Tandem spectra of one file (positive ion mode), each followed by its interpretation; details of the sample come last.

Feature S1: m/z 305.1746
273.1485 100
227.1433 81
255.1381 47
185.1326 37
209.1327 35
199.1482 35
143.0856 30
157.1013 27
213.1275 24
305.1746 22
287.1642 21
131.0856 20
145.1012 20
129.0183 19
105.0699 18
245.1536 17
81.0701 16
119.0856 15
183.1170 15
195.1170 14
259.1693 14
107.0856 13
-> The ion is C18H25O4+. Confidence 1.00. tR 586 s.
Peaks: m/z 305.1746 C18H25O4+ precursor; m/z 287.1642 C18H23O3+ (H2O lost); m/z 273.1485 C17H21O3+ (CH4O lost); m/z 259.1693 C17H23O2+ (CH2O2 lost); m/z 255.1381 C17H19O2+ (CH6O2 lost); m/z 245.1536 C16H21O2+ (C2H4O2 lost); m/z 227.1433 C16H19O+ (C2H6O3 lost); m/z 213.1275 C15H17O+ (C3H8O3 lost); m/z 209.1327 C16H17+ (C2H8O4 lost); m/z 199.1482 C15H19+; m/z 195.1170 C15H15+; m/z 185.1326 C14H17+; m/z 183.1170 C14H15+; m/z 157.1013 C12H13+; m/z 143.0856 C11H11+; m/z 129.0183 C5H5O4+; m/z 119.0856 C9H11+; m/z 107.0856 C8H11+; m/z 105.0699 C8H9+; m/z 81.0701 C6H9+

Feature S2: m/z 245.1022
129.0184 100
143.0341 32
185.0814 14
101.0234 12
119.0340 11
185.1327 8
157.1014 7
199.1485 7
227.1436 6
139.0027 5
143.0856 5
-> The ion is C11H17O6+. Confidence 1.00. tR 586 s.
Peaks: m/z 185.0814 C9H13O4+ (C2H4O2 lost); m/z 143.0341 C6H7O4+; m/z 129.0184 C5H5O4+; m/z 119.0340 C4H7O4+; m/z 101.0234 C4H5O3+

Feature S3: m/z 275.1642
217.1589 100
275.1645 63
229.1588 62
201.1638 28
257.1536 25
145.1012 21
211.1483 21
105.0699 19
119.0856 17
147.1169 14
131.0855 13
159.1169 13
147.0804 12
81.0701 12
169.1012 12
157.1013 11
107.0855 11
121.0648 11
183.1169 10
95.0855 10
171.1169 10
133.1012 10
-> The ion is C17H23O3+. Confidence 1.00. tR 586 s.
Peaks: m/z 275.1645 C17H23O3+ precursor; m/z 257.1536 C17H21O2+ (H2O lost); m/z 229.1588 C16H21O+ (CH2O2 lost); m/z 217.1589 C15H21O+ (C2H2O2 lost); m/z 211.1483 C16H19+ (CH2O2 + H2O lost); m/z 201.1638 C15H21+ (C2H2O3 lost); m/z 183.1169 C14H15+ (C3H8O3 lost); m/z 171.1169 C13H15+; m/z 169.1012 C13H13+; m/z 159.1169 C12H15+; m/z 157.1013 C12H13+; m/z 147.1169 C11H15+; m/z 147.0804 C10H11O+; m/z 133.1012 C10H13+; m/z 121.0648 C8H9O+; m/z 119.0856 C9H11+; m/z 107.0855 C8H11+; m/z 105.0699 C8H9+; m/z 95.0855 C7H11+; m/z 81.0701 C6H9+

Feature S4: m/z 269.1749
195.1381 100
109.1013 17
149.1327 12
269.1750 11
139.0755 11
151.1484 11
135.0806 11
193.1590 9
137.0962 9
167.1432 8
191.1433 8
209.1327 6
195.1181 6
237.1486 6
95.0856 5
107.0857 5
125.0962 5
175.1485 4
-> Likely formula C15H24O4 ([M+H]+, ion C15H25O4+). Confidence 0.91. tR 588 s.
Peaks: m/z 269.1750 C15H25O4+ precursor; m/z 237.1486 C14H21O3+ (CH4O lost); m/z 195.1381 C12H19O2+ (C3H6O2 lost); m/z 193.1590 C13H21O+ (C2H4O3 lost); m/z 191.1433 C13H19O+ (C2H6O3 lost); m/z 175.1485 C13H19+ (C2H6O4 lost); m/z 167.1432 C11H19O+; m/z 151.1484 C11H19+; m/z 149.1327 C11H17+; m/z 139.0755 C8H11O2+; m/z 137.0962 C9H13O+; m/z 135.0806 C9H11O+; m/z 125.0962 C8H13O+; m/z 109.1013 C8H13+; m/z 107.0857 C8H11+; m/z 95.0856 C7H11+

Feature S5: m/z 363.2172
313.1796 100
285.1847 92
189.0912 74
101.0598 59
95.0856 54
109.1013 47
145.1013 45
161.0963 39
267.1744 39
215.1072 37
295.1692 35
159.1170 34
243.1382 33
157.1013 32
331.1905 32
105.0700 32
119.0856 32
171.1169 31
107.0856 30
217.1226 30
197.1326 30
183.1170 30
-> Likely formula C21H30O5 ([M+H]+, ion C21H31O5+). Confidence 0.88. tR 588 s.
Peaks: m/z 331.1905 C20H27O4+ (CH4O lost); m/z 313.1796 C20H25O3+ (CH6O2 lost); m/z 295.1692 C20H23O2+ (CH8O3 lost); m/z 285.1847 C19H25O2+ (C2H6O3 lost); m/z 267.1744 C19H23O+ (C2H8O4 lost); m/z 243.1382 C16H19O2+; m/z 217.1226 C14H17O2+; m/z 215.1072 C14H15O2+; m/z 197.1326 C15H17+; m/z 189.0912 C12H13O2+; m/z 183.1170 C14H15+; m/z 171.1169 C13H15+; m/z 161.0963 C11H13O+; m/z 159.1170 C12H15+; m/z 157.1013 C12H13+; m/z 119.0856 C9H11+; m/z 109.1013 C8H13+; m/z 107.0856 C8H11+; m/z 105.0700 C8H9+; m/z 101.0598 C5H9O2+; m/z 95.0856 C7H11+

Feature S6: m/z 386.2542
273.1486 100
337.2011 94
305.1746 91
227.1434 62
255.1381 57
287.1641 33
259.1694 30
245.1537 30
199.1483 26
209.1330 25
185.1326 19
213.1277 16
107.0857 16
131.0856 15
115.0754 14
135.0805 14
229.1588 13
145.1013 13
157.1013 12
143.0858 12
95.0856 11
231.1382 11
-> Likely formula C20H32O6 ([M+NH4]+, ion C20H36NO6+). Confidence 0.97. tR 589 s.
Peaks: m/z 337.2011 C19H29O5+ (CH7NO lost); m/z 305.1746 C18H25O4+ (C2H11NO2 lost); m/z 287.1641 C18H23O3+ (C2H13NO3 lost); m/z 273.1486 C17H21O3+; m/z 259.1694 C17H23O2+; m/z 255.1381 C17H19O2+; m/z 209.1330 C16H17+; m/z 199.1483 C15H19+; m/z 185.1326 C14H17+; m/z 157.1013 C12H13+; m/z 143.0858 C11H11+; m/z 135.0805 C9H11O+; m/z 115.0754 C6H11O2+; m/z 107.0857 C8H11+; m/z 95.0856 C7H11+

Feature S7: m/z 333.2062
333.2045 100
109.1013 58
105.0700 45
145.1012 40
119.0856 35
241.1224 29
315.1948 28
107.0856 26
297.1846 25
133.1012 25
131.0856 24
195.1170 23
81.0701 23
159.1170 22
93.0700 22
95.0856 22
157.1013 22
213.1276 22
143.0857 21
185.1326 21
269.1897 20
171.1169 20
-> The ion is C20H29O4+. Confidence 1.00. tR 590 s.
Peaks: m/z 333.2045 C20H29O4+ precursor; m/z 297.1846 C20H25O2+ (2 H2O lost); m/z 269.1897 C19H25O+ (CH2O2 + H2O lost); m/z 213.1276 C15H17O+; m/z 185.1326 C14H17+; m/z 171.1169 C13H15+; m/z 159.1170 C12H15+; m/z 157.1013 C12H13+; m/z 143.0857 C11H11+; m/z 133.1012 C10H13+; m/z 119.0856 C9H11+; m/z 109.1013 C8H13+; m/z 107.0856 C8H11+; m/z 105.0700 C8H9+; m/z 95.0856 C7H11+; m/z 93.0700 C7H9+; m/z 81.0701 C6H9+

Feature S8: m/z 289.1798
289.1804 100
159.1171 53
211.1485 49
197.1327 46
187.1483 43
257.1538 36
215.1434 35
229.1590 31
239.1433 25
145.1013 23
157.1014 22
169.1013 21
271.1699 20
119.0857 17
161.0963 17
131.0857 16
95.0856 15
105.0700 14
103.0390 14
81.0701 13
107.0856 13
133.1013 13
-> The ion is C18H25O3+. Confidence 1.00. tR 590 s.
Peaks: m/z 289.1804 C18H25O3+ precursor; m/z 271.1699 C18H23O2+ (H2O lost); m/z 257.1538 C17H21O2+ (CH4O lost); m/z 239.1433 C17H19O+ (CH6O2 lost); m/z 229.1590 C16H21O+ (C2H4O2 lost); m/z 215.1434 C15H19O+ (C3H6O2 lost); m/z 211.1485 C16H19+ (C2H6O3 lost); m/z 197.1327 C15H17+ (C3H8O3 lost); m/z 187.1483 C14H19+; m/z 169.1013 C13H13+; m/z 161.0963 C11H13O+; m/z 159.1171 C12H15+; m/z 157.1014 C12H13+; m/z 133.1013 C10H13+; m/z 119.0857 C9H11+; m/z 107.0856 C8H11+; m/z 105.0700 C8H9+; m/z 103.0390 C4H7O3+; m/z 95.0856 C7H11+; m/z 81.0701 C6H9+

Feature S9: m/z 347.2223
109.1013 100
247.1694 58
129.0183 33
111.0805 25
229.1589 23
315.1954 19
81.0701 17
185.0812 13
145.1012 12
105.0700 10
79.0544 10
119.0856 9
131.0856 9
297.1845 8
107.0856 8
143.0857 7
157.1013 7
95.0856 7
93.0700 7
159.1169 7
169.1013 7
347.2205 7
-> Likely formula C21H30O4 ([M+H]+, ion C21H31O4+). Confidence 0.80. tR 590 s.
Peaks: m/z 347.2205 C21H31O4+ precursor; m/z 315.1954 C20H27O3+ (CH4O lost); m/z 297.1845 C20H25O2+ (CH6O2 lost); m/z 247.1694 C16H23O2+; m/z 229.1589 C16H21O+; m/z 185.0812 C9H13O4+; m/z 169.1013 C13H13+; m/z 159.1169 C12H15+; m/z 157.1013 C12H13+; m/z 143.0857 C11H11+; m/z 129.0183 C5H5O4+; m/z 119.0856 C9H11+; m/z 111.0805 C7H11O+; m/z 109.1013 C8H13+; m/z 107.0856 C8H11+; m/z 105.0700 C8H9+; m/z 95.0856 C7H11+; m/z 93.0700 C7H9+; m/z 81.0701 C6H9+; m/z 79.0544 C6H7+

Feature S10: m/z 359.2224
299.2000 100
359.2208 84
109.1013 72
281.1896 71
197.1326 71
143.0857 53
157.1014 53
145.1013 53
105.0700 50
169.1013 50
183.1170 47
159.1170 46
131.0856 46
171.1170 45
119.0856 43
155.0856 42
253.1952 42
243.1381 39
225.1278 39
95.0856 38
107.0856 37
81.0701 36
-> Level 3: related to the [M+H-H2O]+ ion of 7-hydroxy-1,4a-dimethyl-9-oxo-7-propan-2-yl-2,3,4,4b,5,6,10,10a-octahydrophenanthrene-1-carboxylic acid, CC(C)C1(O)C=C2C(=O)CC3C(C)(C(=O)O)CCCC3(C)C2CC1, with +C2H2O (+42.0106 Da). That gives C22H31O4+. The scaffold is a hypothesis. tR 591 s.
Peaks: m/z 359.2208 C22H31O4+ precursor; m/z 299.2000 C20H27O2+ (C2H4O2 lost); m/z 253.1952 C19H25+; m/z 243.1381 C16H19O2+; m/z 225.1278 C16H17O+; m/z 197.1326 C15H17+; m/z 183.1170 C14H15+; m/z 171.1170 C13H15+; m/z 169.1013 C13H13+; m/z 159.1170 C12H15+; m/z 157.1014 C12H13+; m/z 155.0856 C12H11+; m/z 143.0857 C11H11+; m/z 119.0856 C9H11+; m/z 109.1013 C8H13+; m/z 107.0856 C8H11+; m/z 105.0700 C8H9+; m/z 95.0856 C7H11+; m/z 81.0701 C6H9+

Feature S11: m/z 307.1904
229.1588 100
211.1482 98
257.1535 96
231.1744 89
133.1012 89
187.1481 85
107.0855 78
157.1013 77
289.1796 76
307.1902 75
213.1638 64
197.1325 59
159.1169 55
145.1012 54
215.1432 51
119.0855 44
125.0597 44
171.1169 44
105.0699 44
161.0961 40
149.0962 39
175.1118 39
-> The ion is C18H27O4+. Confidence 0.94. tR 591 s.
Peaks: m/z 307.1902 C18H27O4+ precursor; m/z 289.1796 C18H25O3+ (H2O lost); m/z 257.1535 C17H21O2+ (CH6O2 lost); m/z 231.1744 C16H23O+ (C2H4O3 lost); m/z 229.1588 C16H21O+ (C2H6O3 lost); m/z 215.1432 C15H19O+ (C3H8O3 lost); m/z 213.1638 C16H21+ (C2H6O4 lost); m/z 211.1482 C16H19+ (C2H8O4 lost); m/z 197.1325 C15H17+; m/z 187.1481 C14H19+; m/z 175.1118 C12H15O+; m/z 171.1169 C13H15+; m/z 161.0961 C11H13O+; m/z 159.1169 C12H15+; m/z 157.1013 C12H13+; m/z 149.0962 C10H13O+; m/z 133.1012 C10H13+; m/z 125.0597 C7H9O2+; m/z 119.0855 C9H11+; m/z 107.0855 C8H11+; m/z 105.0699 C8H9+

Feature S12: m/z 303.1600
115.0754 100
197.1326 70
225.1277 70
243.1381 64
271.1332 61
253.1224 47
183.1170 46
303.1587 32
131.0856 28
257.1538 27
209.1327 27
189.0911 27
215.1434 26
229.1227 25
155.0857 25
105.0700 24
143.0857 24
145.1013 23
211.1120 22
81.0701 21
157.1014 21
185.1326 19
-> The ion is C18H23O4+. Confidence 0.97. tR 592 s.
Peaks: m/z 303.1587 C18H23O4+ precursor; m/z 271.1332 C17H19O3+ (CH4O lost); m/z 257.1538 C17H21O2+ (CH2O2 lost); m/z 253.1224 C17H17O2+ (CH6O2 lost); m/z 243.1381 C16H19O2+ (C2H4O2 lost); m/z 229.1227 C15H17O2+ (C3H6O2 lost); m/z 225.1277 C16H17O+ (C2H6O3 lost); m/z 215.1434 C15H19O+ (C3H4O3 lost); m/z 211.1120 C15H15O+ (C3H8O3 lost); m/z 209.1327 C16H17+ (C2H6O4 lost); m/z 197.1326 C15H17+; m/z 189.0911 C12H13O2+; m/z 185.1326 C14H17+; m/z 183.1170 C14H15+; m/z 157.1014 C12H13+; m/z 155.0857 C12H11+; m/z 143.0857 C11H11+; m/z 115.0754 C6H11O2+; m/z 105.0700 C8H9+; m/z 81.0701 C6H9+

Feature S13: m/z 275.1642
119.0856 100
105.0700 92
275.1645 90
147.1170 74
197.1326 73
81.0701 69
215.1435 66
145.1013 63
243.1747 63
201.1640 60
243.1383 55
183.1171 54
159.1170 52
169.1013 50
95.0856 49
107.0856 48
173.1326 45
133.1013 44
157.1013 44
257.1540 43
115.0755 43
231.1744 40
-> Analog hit: 7-hydroxy-1,4a-dimethyl-9-oxo-7-propan-2-yl-2,3,4,4b,5,6,10,10a-octahydrophenanthrene-1-carboxylic acid | CC(C)C1(O)C=C2C(=O)CC3C(C)(C(=O)O)CCCC3(C)C2CC1 | [M+H-H2O]+ | delta -42.0470 | -C3H6. Ion formula C17H23O3+. The scaffold is a hypothesis. tR 593 s.
Peaks: m/z 275.1645 C17H23O3+ precursor; m/z 257.1540 C17H21O2+ (H2O lost); m/z 215.1435 C15H19O+ (C2H4O2 lost); m/z 201.1640 C15H21+ (C2H2O3 lost); m/z 197.1326 C15H17+ (C2H6O3 lost); m/z 183.1171 C14H15+ (C3H8O3 lost); m/z 173.1326 C13H17+; m/z 169.1013 C13H13+; m/z 159.1170 C12H15+; m/z 157.1013 C12H13+; m/z 147.1170 C11H15+; m/z 133.1013 C10H13+; m/z 119.0856 C9H11+; m/z 107.0856 C8H11+; m/z 105.0700 C8H9+; m/z 95.0856 C7H11+; m/z 81.0701 C6H9+

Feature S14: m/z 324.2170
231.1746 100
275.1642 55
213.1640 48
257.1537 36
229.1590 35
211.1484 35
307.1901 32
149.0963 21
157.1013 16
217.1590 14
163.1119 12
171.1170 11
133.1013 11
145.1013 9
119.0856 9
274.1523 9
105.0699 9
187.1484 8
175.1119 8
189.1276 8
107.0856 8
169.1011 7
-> Likely formula C18H26O4 ([M+NH4]+, ion C18H30NO4+). Confidence 0.90. tR 593 s.
Peaks: m/z 307.1901 C18H27O4+ (NH3 lost); m/z 275.1642 C17H23O3+ (CH7NO lost); m/z 257.1537 C17H21O2+ (CH9NO2 lost); m/z 231.1746 C16H23O+ (C2H7NO3 lost); m/z 229.1590 C16H21O+ (C2H9NO3 lost); m/z 217.1590 C15H21O+; m/z 213.1640 C16H21+; m/z 211.1484 C16H19+; m/z 189.1276 C13H17O+; m/z 187.1484 C14H19+; m/z 175.1119 C12H15O+; m/z 171.1170 C13H15+; m/z 169.1011 C13H13+; m/z 163.1119 C11H15O+; m/z 157.1013 C12H13+; m/z 149.0963 C10H13O+; m/z 133.1013 C10H13+; m/z 119.0856 C9H11+; m/z 107.0856 C8H11+; m/z 105.0699 C8H9+

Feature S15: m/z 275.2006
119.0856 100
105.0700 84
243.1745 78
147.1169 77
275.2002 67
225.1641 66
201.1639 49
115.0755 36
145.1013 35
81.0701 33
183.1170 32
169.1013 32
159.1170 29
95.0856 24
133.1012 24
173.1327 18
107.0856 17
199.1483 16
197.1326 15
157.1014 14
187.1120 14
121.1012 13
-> The ion is C18H27O2+. Confidence 1.00. tR 595 s.
Peaks: m/z 275.2002 C18H27O2+ precursor; m/z 243.1745 C17H23O+ (CH4O lost); m/z 225.1641 C17H21+ (CH6O2 lost); m/z 201.1639 C15H21+ (C3H6O2 lost); m/z 199.1483 C15H19+ (C3H8O2 lost); m/z 197.1326 C15H17+ (C3H10O2 lost); m/z 187.1120 C13H15O+ (C5H12O lost); m/z 173.1327 C13H17+; m/z 159.1170 C12H15+; m/z 157.1014 C12H13+; m/z 147.1169 C11H15+; m/z 133.1012 C10H13+; m/z 121.1012 C9H13+; m/z 119.0856 C9H11+; m/z 115.0755 C6H11O2+; m/z 107.0856 C8H11+; m/z 105.0700 C8H9+; m/z 95.0856 C7H11+; m/z 81.0701 C6H9+

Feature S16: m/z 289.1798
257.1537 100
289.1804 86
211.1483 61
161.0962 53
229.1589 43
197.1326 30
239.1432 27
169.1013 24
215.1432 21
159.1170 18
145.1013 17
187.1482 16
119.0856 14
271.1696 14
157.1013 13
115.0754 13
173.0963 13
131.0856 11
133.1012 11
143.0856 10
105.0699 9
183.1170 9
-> The ion is C18H25O3+. Confidence 1.00. tR 595 s.
Peaks: m/z 289.1804 C18H25O3+ precursor; m/z 271.1696 C18H23O2+ (H2O lost); m/z 257.1537 C17H21O2+ (CH4O lost); m/z 239.1432 C17H19O+ (CH6O2 lost); m/z 229.1589 C16H21O+ (C2H4O2 lost); m/z 215.1432 C15H19O+ (C3H6O2 lost); m/z 211.1483 C16H19+ (C2H6O3 lost); m/z 197.1326 C15H17+ (C3H8O3 lost); m/z 187.1482 C14H19+; m/z 183.1170 C14H15+; m/z 173.0963 C12H13O+; m/z 169.1013 C13H13+; m/z 161.0962 C11H13O+; m/z 159.1170 C12H15+; m/z 157.1013 C12H13+; m/z 143.0856 C11H11+; m/z 133.1012 C10H13+; m/z 119.0856 C9H11+; m/z 115.0754 C6H11O2+; m/z 105.0699 C8H9+

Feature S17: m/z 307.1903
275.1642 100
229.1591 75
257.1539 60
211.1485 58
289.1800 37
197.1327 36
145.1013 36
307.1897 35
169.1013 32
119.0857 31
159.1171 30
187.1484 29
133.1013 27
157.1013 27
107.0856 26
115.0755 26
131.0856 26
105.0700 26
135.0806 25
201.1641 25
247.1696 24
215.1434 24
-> The ion is C18H27O4+. Confidence 0.99. tR 597 s.
Peaks: m/z 307.1897 C18H27O4+ precursor; m/z 289.1800 C18H25O3+ (H2O lost); m/z 275.1642 C17H23O3+ (CH4O lost); m/z 257.1539 C17H21O2+ (CH6O2 lost); m/z 247.1696 C16H23O2+ (C2H4O2 lost); m/z 229.1591 C16H21O+ (C2H6O3 lost); m/z 215.1434 C15H19O+ (C3H8O3 lost); m/z 211.1485 C16H19+ (C2H8O4 lost); m/z 201.1641 C15H21+; m/z 197.1327 C15H17+; m/z 187.1484 C14H19+; m/z 159.1171 C12H15+; m/z 157.1013 C12H13+; m/z 135.0806 C9H11O+; m/z 133.1013 C10H13+; m/z 119.0857 C9H11+; m/z 115.0755 C6H11O2+; m/z 107.0856 C8H11+; m/z 105.0700 C8H9+

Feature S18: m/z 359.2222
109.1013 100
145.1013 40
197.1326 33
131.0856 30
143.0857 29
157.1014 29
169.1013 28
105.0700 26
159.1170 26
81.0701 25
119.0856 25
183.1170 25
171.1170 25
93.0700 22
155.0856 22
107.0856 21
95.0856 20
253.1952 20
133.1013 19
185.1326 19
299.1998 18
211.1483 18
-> The ion is C22H31O4+. Confidence 1.00. tR 597 s.
Peaks: m/z 253.1952 C19H25+; m/z 211.1483 C16H19+; m/z 197.1326 C15H17+; m/z 185.1326 C14H17+; m/z 183.1170 C14H15+; m/z 171.1170 C13H15+; m/z 169.1013 C13H13+; m/z 159.1170 C12H15+; m/z 157.1014 C12H13+; m/z 155.0856 C12H11+; m/z 143.0857 C11H11+; m/z 133.1013 C10H13+; m/z 119.0856 C9H11+; m/z 109.1013 C8H13+; m/z 107.0856 C8H11+; m/z 105.0700 C8H9+; m/z 95.0856 C7H11+; m/z 93.0700 C7H9+; m/z 81.0701 C6H9+

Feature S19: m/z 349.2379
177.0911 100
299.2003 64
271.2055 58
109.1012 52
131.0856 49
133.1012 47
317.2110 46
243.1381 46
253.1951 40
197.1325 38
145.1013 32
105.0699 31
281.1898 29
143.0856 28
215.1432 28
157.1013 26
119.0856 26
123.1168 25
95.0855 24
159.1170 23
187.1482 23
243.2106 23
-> Likely formula C21H32O4 ([M+H]+, ion C21H33O4+). Confidence 0.83. tR 597 s.
Peaks: m/z 317.2110 C20H29O3+ (CH4O lost); m/z 299.2003 C20H27O2+ (CH6O2 lost); m/z 281.1898 C20H25O+ (CH8O3 lost); m/z 271.2055 C19H27O+ (C2H6O3 lost); m/z 253.1951 C19H25+ (C2H8O4 lost); m/z 243.2106 C18H27+; m/z 215.1432 C15H19O+; m/z 187.1482 C14H19+; m/z 177.0911 C11H13O2+; m/z 159.1170 C12H15+; m/z 157.1013 C12H13+; m/z 143.0856 C11H11+; m/z 133.1012 C10H13+; m/z 123.1168 C9H15+; m/z 119.0856 C9H11+; m/z 109.1012 C8H13+; m/z 105.0699 C8H9+; m/z 95.0855 C7H11+

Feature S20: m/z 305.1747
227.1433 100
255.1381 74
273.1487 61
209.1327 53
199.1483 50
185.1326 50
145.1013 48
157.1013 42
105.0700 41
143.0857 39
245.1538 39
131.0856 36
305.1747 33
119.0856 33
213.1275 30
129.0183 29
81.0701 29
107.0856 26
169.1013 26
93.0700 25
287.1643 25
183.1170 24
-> The ion is C18H25O4+. Confidence 1.00. tR 598 s.
Peaks: m/z 305.1747 C18H25O4+ precursor; m/z 287.1643 C18H23O3+ (H2O lost); m/z 273.1487 C17H21O3+ (CH4O lost); m/z 255.1381 C17H19O2+ (CH6O2 lost); m/z 245.1538 C16H21O2+ (C2H4O2 lost); m/z 227.1433 C16H19O+ (C2H6O3 lost); m/z 213.1275 C15H17O+ (C3H8O3 lost); m/z 209.1327 C16H17+ (C2H8O4 lost); m/z 199.1483 C15H19+; m/z 185.1326 C14H17+; m/z 183.1170 C14H15+; m/z 169.1013 C13H13+; m/z 157.1013 C12H13+; m/z 143.0857 C11H11+; m/z 129.0183 C5H5O4+; m/z 119.0856 C9H11+; m/z 107.0856 C8H11+; m/z 105.0700 C8H9+; m/z 93.0700 C7H9+; m/z 81.0701 C6H9+

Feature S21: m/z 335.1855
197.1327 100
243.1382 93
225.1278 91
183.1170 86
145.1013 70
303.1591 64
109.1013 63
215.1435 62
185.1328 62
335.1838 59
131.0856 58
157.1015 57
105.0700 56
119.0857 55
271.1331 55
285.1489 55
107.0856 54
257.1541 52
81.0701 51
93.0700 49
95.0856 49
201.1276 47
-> The ion is C19H27O5+. Confidence 1.00. tR 598 s.
Peaks: m/z 335.1838 C19H27O5+ precursor; m/z 303.1591 C18H23O4+ (CH4O lost); m/z 285.1489 C18H21O3+ (CH6O2 lost); m/z 271.1331 C17H19O3+ (C2H8O2 lost); m/z 257.1541 C17H21O2+ (C2H6O3 lost); m/z 243.1382 C16H19O2+ (C3H8O3 lost); m/z 225.1278 C16H17O+; m/z 215.1435 C15H19O+; m/z 201.1276 C14H17O+; m/z 197.1327 C15H17+; m/z 185.1328 C14H17+; m/z 183.1170 C14H15+; m/z 157.1015 C12H13+; m/z 119.0857 C9H11+; m/z 109.1013 C8H13+; m/z 107.0856 C8H11+; m/z 105.0700 C8H9+; m/z 95.0856 C7H11+; m/z 93.0700 C7H9+; m/z 81.0701 C6H9+

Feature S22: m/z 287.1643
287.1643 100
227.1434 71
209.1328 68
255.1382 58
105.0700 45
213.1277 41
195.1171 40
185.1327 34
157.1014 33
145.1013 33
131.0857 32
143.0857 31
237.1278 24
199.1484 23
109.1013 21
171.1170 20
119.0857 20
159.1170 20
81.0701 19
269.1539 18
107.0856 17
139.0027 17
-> The ion is C18H23O3+. Confidence 1.00. May be an in-source fragment of S20. tR 599 s.
Peaks: m/z 287.1643 C18H23O3+ precursor; m/z 269.1539 C18H21O2+ (H2O lost); m/z 255.1382 C17H19O2+ (CH4O lost); m/z 237.1278 C17H17O+ (CH6O2 lost); m/z 227.1434 C16H19O+ (C2H4O2 lost); m/z 213.1277 C15H17O+ (C3H6O2 lost); m/z 209.1328 C16H17+ (C2H6O3 lost); m/z 199.1484 C15H19+ (C3H4O3 lost); m/z 195.1171 C15H15+ (C3H8O3 lost); m/z 185.1327 C14H17+; m/z 171.1170 C13H15+; m/z 159.1170 C12H15+; m/z 157.1014 C12H13+; m/z 143.0857 C11H11+; m/z 119.0857 C9H11+; m/z 109.1013 C8H13+; m/z 107.0856 C8H11+; m/z 105.0700 C8H9+; m/z 81.0701 C6H9+

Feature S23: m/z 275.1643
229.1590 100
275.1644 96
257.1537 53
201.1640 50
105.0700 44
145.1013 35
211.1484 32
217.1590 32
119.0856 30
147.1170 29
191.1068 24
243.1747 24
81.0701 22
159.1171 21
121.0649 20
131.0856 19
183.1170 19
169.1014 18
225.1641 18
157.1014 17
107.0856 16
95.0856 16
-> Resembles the [M+H]+ spectrum of parthenolide (C=C1C(=O)OC2C1CCC(C)=CCCC1(C)OC21, m/z 249.1485); the precursor differs by +C2H2. Likely C17H22O3, observed as [M+H]+. Treat the relationship as a lead only. Possibly an in-source product of S17. tR 599 s.
Peaks: m/z 275.1644 C17H23O3+ precursor; m/z 257.1537 C17H21O2+ (H2O lost); m/z 229.1590 C16H21O+ (CH2O2 lost); m/z 211.1484 C16H19+ (CH2O2 + H2O lost); m/z 201.1640 C15H21+ (C2H2O3 lost); m/z 191.1068 C12H15O2+ (C5H8O lost); m/z 183.1170 C14H15+ (C3H8O3 lost); m/z 169.1014 C13H13+; m/z 159.1171 C12H15+; m/z 157.1014 C12H13+; m/z 147.1170 C11H15+; m/z 121.0649 C8H9O+; m/z 119.0856 C9H11+; m/z 107.0856 C8H11+; m/z 105.0700 C8H9+; m/z 95.0856 C7H11+; m/z 81.0701 C6H9+

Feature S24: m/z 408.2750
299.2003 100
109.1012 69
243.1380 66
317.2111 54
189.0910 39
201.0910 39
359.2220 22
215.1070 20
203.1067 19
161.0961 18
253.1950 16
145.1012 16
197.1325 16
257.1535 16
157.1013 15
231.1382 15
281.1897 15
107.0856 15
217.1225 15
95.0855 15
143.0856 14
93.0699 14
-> Likely formula C23H34O5 ([M+NH4]+, ion C23H38NO5+). Confidence 0.97. tR 601 s.
Peaks: m/z 359.2220 C22H31O4+ (CH7NO lost); m/z 317.2111 C20H29O3+ (C3H9NO2 lost); m/z 299.2003 C20H27O2+; m/z 281.1897 C20H25O+; m/z 231.1382 C15H19O2+; m/z 217.1225 C14H17O2+; m/z 215.1070 C14H15O2+; m/z 203.1067 C13H15O2+; m/z 201.0910 C13H13O2+; m/z 197.1325 C15H17+; m/z 189.0910 C12H13O2+; m/z 161.0961 C11H13O+; m/z 157.1013 C12H13+; m/z 143.0856 C11H11+; m/z 109.1012 C8H13+; m/z 107.0856 C8H11+; m/z 95.0855 C7H11+; m/z 93.0699 C7H9+

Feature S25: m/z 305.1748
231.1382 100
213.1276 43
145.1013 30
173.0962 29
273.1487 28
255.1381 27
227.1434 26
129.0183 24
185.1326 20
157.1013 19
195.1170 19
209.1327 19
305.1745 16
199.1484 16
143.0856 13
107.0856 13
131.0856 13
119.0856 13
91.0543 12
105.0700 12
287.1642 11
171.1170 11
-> The ion is C18H25O4+. Confidence 0.97. tR 604 s.
Peaks: m/z 305.1745 C18H25O4+ precursor; m/z 287.1642 C18H23O3+ (H2O lost); m/z 273.1487 C17H21O3+ (CH4O lost); m/z 255.1381 C17H19O2+ (CH6O2 lost); m/z 231.1382 C15H19O2+ (C3H6O2 lost); m/z 227.1434 C16H19O+ (C2H6O3 lost); m/z 213.1276 C15H17O+ (C3H8O3 lost); m/z 209.1327 C16H17+ (C2H8O4 lost); m/z 199.1484 C15H19+; m/z 195.1170 C15H15+; m/z 185.1326 C14H17+; m/z 173.0962 C12H13O+; m/z 171.1170 C13H15+; m/z 157.1013 C12H13+; m/z 143.0856 C11H11+; m/z 129.0183 C5H5O4+; m/z 119.0856 C9H11+; m/z 107.0856 C8H11+; m/z 105.0700 C8H9+; m/z 91.0543 C7H7+

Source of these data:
Source given for the study: environmental samples
Instrument: Q Exactive
Preparation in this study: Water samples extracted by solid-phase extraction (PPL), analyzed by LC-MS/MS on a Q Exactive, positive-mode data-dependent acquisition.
Setting: coral reef, Moorea
Extract: solid-phase extraction (PPL)
Material: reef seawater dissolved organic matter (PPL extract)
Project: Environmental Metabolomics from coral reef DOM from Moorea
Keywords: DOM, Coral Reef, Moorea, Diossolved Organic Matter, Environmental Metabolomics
